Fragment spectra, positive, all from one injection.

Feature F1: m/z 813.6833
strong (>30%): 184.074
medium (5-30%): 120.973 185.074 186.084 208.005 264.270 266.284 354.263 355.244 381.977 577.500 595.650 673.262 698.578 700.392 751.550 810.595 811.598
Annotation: Level 3: SM 42:2;O2 | C47H93N2O6P | [M+H]+. Eluted at 7.7 min.
Peak formulas, by exact mass: 184.074 C5H15NO4P+ | 264.270 C18H34N+ | 266.284 C18H36N+ | 355.244 C27H31+ | 595.650 C39H83N2O+

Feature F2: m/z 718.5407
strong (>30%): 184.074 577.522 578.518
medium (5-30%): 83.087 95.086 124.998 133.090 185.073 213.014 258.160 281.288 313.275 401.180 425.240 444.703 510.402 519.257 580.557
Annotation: The ion is C39H77NO8P+. Likely class: Glycerophospholipids. Eluted at 8.3 min.
Peak formulas, by exact mass: 95.086 C7H11+ | 313.275 C19H37O3+ | 577.522 C37H69O4+ (loss of C2H8NO4P) | 578.518 C36H68NO4+ (loss of C3H9O4P)

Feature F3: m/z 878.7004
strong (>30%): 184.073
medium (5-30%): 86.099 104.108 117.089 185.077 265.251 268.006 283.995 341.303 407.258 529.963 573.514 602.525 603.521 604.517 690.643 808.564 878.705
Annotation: Lipid: PC O-44:5 (C52H96NO7P, [M+H]+). Eluted at 9.2 min.
Peak formulas, by exact mass: 104.108 C5H14NO+ | 184.073 C5H15NO4P+ | 265.251 C18H33O+ | 341.303 C21H41O3+ | 602.525 C35H73NO4P+ | 690.643 C44H84NO4+ (loss of C8H13O3P) | 878.705 precursor

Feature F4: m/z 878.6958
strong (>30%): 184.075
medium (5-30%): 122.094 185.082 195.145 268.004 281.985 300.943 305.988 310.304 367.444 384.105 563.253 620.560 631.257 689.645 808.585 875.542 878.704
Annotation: ether phosphatidylcholine; PC O-44:5; C52H96NO7P; [M+H]+. Eluted at 9.7 min.
Peak formulas, by exact mass: 185.082 C9H13O4+ | 620.560 C39H74NO4+ | 689.645 C45H85O4+ (loss of C7H12NO3P) | 878.704 precursor

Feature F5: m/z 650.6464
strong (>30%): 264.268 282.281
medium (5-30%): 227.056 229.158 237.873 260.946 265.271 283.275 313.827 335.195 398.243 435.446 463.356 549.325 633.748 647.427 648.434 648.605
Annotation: [M+H]+ of Cer 18:1;O2/24:0, C42H83NO3 (rule-based lipid annotation). Eluted at 12.7 min.
Peak formulas, by exact mass: 264.268 C18H34N+ | 282.281 C18H36NO+

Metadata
Mass spectrometer: maXis
Study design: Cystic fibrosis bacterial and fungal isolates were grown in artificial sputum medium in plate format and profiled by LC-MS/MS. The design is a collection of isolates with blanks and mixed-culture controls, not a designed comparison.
Sample metadata: run type: blank
Title: CF Strains ASM Media
Repository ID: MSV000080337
